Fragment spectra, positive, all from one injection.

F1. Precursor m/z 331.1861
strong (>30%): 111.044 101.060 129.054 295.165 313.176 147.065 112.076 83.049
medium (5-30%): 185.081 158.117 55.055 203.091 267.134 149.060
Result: Ion formula C15H27N2O6+; adduct and structure open. Confidence 0.92. Observed at 188 s.
Peak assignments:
313.176: C15H25N2O5+ (H2O lost)
295.165: C15H23N2O4+ (2 H2O lost)
267.134: C13H19N2O4+ (C2H8O2 lost)
203.091: C9H15O5+ (C6H12N2O lost)
185.081: C9H13O4+ (C6H14N2O2 lost)
158.117: C8H16NO2+ (C7H11NO4 lost)
149.060: C9H9O2+ (C6H18N2O4 lost)
147.065: C6H11O4+ (C9H16N2O2 lost)
129.054: C6H9O3+
112.076: C6H10NO+
111.044: C6H7O2+
101.060: C5H9O2+
83.049: C5H7O+
55.055: C4H7+

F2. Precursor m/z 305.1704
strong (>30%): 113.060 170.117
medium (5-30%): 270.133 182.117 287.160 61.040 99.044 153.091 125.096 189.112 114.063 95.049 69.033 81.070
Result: C13H25N2O6+; most likely C13H24N2O6 as [M+H]+. No structure assigned. Confidence 0.95. Observed at 195 s.
Peak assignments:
287.160: C13H23N2O5+ (H2O lost)
270.133: C13H20NO5+ (H2O + NH3 lost)
189.112: C9H17O4+ (C4H8N2O2 lost)
182.117: C10H16NO2+ (C3H9NO4 lost)
170.117: C9H16NO2+ (C4H9NO4 lost)
153.091: C9H13O2+ (C4H12N2O4 lost)
125.096: C8H13O+ (C5H12N2O5 lost)
113.060: C6H9O2+ (C7H16N2O4 lost)
99.044: C5H7O2+
95.049: C6H7O+
81.070: C6H9+
69.033: C4H5O+

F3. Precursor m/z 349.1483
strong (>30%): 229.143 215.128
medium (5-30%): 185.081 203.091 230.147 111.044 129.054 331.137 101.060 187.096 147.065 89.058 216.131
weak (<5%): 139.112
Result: Formula only (level 4): C15H24O9, [M+H]+. Observed at 196 s.
Peak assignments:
331.137: C15H23O8+ (H2O lost)
229.143: C12H21O4+ (C3H4O5 lost)
215.128: C11H19O4+ (C4H6O5 lost)
203.091: C9H15O5+ (C6H10O4 lost)
187.096: C9H15O4+ (C6H10O5 lost)
185.081: C9H13O4+ (C6H12O5 lost)
147.065: C6H11O4+
139.112: C9H15O+
129.054: C6H9O3+
111.044: C6H7O2+
101.060: C5H9O2+

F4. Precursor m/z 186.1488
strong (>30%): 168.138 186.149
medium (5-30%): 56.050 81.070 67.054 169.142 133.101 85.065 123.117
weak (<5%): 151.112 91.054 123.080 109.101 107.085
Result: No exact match. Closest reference: a known compound, NCC1(CC(=O)O)CC2CCC2C1 ([M+H]+ 184.1332), shifted by +2.0157 (+H2). 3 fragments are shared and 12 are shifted. So [M+H]+ of C10H19NO2. The scaffold is a hypothesis. Observed at 198 s.
Peak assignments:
186.149: C10H20NO2+ (precursor)
168.138: C10H18NO+ (H2O lost)
151.112: C10H15O+ (H2O + NH3 lost)
133.101: C10H13+ (2 H2O + NH3 lost)
123.117: C9H15+ (CH5NO2 lost)
123.080: C8H11O+ (C2H9NO lost)
109.101: C8H13+ (C2H7NO2 lost)
107.085: C8H11+ (C2H9NO2 lost)
91.054: C7H7+ (C3H13NO2 lost)
85.065: C5H9O+ (C5H11NO lost)
81.070: C6H9+ (C4H11NO2 lost)
67.054: C5H7+ (C5H13NO2 lost)

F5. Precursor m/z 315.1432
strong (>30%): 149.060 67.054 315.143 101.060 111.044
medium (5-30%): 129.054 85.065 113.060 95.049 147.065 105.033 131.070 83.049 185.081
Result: Tentative composition C15H23O7+. Confidence 0.78. Observed at 200 s.
Peak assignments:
315.143: C15H23O7+ (precursor)
185.081: C9H13O4+ (C6H10O3 lost)
149.060: C9H9O2+ (C6H14O5 lost)
147.065: C6H11O4+ (C9H12O3 lost)
131.070: C6H11O3+ (C9H12O4 lost)
129.054: C6H9O3+ (C9H14O4 lost)
113.060: C6H9O2+
111.044: C6H7O2+
105.033: C7H5O+
101.060: C5H9O2+
95.049: C6H7O+
85.065: C5H9O+
83.049: C5H7O+
67.054: C5H7+

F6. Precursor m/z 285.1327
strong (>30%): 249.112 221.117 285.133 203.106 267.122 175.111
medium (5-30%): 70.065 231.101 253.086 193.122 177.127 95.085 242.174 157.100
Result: Formula C14H20O6 ([M+H]+), rings plus double bonds: 5. No structure assigned. Observed at 213 s.
Peak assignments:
285.133: C14H21O6+ (precursor)
267.122: C14H19O5+ (H2O lost)
249.112: C14H17O4+ (2 H2O lost)
231.101: C14H15O3+ (3 H2O lost)
221.117: C13H17O3+ (CH2O2 + H2O lost)
203.106: C13H15O2+ (CH6O4 lost)
193.122: C12H17O2+ (C2H4O4 lost)
177.127: C12H17O+ (C2H4O5 lost)
175.111: C12H15O+ (C2H6O5 lost)
157.100: C12H13+ (C2H8O6 lost)
95.085: C7H11+ (C7H10O6 lost)

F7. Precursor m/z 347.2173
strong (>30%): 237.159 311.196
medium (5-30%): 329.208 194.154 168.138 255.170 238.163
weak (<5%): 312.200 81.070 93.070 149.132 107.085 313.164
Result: C16H31N2O6+; most likely C16H30N2O6 as [M+H]+. No structure assigned. Confidence 0.84. Observed at 214 s.
Peak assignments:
329.208: C16H29N2O5+ (H2O lost)
311.196: C16H27N2O4+ (2 H2O lost)
255.170: C13H23N2O3+ (C3H8O3 lost)
237.159: C13H21N2O2+ (C3H10O4 lost)
194.154: C12H20NO+ (C4H11NO5 lost)
168.138: C10H18NO+ (C6H13NO5 lost)

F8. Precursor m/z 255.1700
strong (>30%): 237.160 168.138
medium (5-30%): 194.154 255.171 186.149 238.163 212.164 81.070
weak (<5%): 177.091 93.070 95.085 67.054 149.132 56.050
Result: Ion formula C13H23N2O3+; adduct and structure open. Confidence 0.98. Observed at 222 s.
Peak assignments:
255.171: C13H23N2O3+ (precursor)
237.160: C13H21N2O2+ (H2O lost)
212.164: C12H22NO2+ (HNCO lost)
194.154: C12H20NO+ (CH3NO2 lost)
186.149: C10H20NO2+ (C3H3NO lost)
177.091: C11H13O2+ (C2H10N2O lost)
168.138: C10H18NO+ (C3H5NO2 lost)
81.070: C6H9+ (C7H14N2O3 lost)

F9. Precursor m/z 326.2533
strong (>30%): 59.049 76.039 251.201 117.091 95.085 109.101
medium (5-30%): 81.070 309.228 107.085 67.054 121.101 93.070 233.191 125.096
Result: Ion formula C15H36NO6+; adduct and structure open. Confidence 0.99. Observed at 223 s.
Peak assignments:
309.228: C15H33O6+ (NH3 lost)
125.096: C8H13O+
121.101: C9H13+
117.091: C6H13O2+
109.101: C8H13+
107.085: C8H11+
95.085: C7H11+
93.070: C7H9+
81.070: C6H9+
67.054: C5H7+
59.049: C3H7O+

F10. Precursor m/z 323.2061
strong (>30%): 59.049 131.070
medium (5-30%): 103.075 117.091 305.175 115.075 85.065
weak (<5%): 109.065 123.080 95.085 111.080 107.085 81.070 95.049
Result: C15H31O7+; most likely C15H30O7 as [M+H]+. No structure assigned. Likely class: Organooxygen compounds. Confidence 0.94. Observed at 224 s.
Structure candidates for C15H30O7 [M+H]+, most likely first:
CC(O)COC(C)COC(C)COC(C)COC(C)C(=O)O (in silico): 16%
CC(O)COC(C)COC(C)COC(C)COCCC(=O)O: 3%
other: 81%
Peak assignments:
131.070: C6H11O3+ (C9H20O4 lost)
123.080: C8H11O+
117.091: C6H13O2+
115.075: C6H11O2+
111.080: C7H11O+
109.065: C7H9O+
107.085: C8H11+
103.075: C5H11O2+
95.085: C7H11+
95.049: C6H7O+
85.065: C5H9O+
81.070: C6H9+
59.049: C3H7O+

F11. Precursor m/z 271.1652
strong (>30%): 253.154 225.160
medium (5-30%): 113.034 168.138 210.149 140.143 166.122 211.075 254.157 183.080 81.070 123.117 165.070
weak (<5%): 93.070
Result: C13H23N2O4+; most likely C13H22N2O4 as [M+H]+. No structure assigned. Confidence 0.99. Observed at 226 s.
Peak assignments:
253.154: C13H21N2O3+ (H2O lost)
225.160: C12H21N2O2+ (CH2O2 lost)
210.149: C12H20NO2+ (CH3NO2 lost)
168.138: C10H18NO+ (C3H5NO3 lost)
166.122: C10H16NO+ (C3H7NO3 lost)
140.143: C9H18N+ (C4H5NO4 lost)
123.117: C9H15+ (C4H8N2O4 lost)
113.034: C4H5N2O2+ (C9H18O2 lost)
93.070: C7H9+ (C6H14N2O4 lost)
81.070: C6H9+ (C7H14N2O4 lost)

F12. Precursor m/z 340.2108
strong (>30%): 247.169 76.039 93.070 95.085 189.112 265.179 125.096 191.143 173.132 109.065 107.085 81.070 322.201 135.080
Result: Ion formula C18H30NO5+; adduct and structure open. Likely class: Carboxylic acids and derivatives. Confidence 0.93. Observed at 232 s.
Peak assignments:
322.201: C18H28NO4+ (H2O lost)
265.179: C16H25O3+ (C2H5NO2 lost)
247.169: C16H23O2+ (C2H7NO3 lost)
191.143: C13H19O+ (C5H11NO4 lost)
189.112: C9H17O4+ (C9H13NO lost)
173.132: C13H17+ (C5H13NO5 lost)
135.080: C9H11O+
125.096: C8H13O+
109.065: C7H9O+
107.085: C8H11+
95.085: C7H11+
93.070: C7H9+
81.070: C6H9+
76.039: C2H6NO2+

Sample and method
Source given for the study: built environment
MS platform: Q Exactive
Material: metal surface swab
Surface location: stair_handrail
Setting: office building
Method: C18 positive ESI Q Exactive Plus
Extract: 50% ethanol
Study: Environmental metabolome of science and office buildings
Keywords: built environment
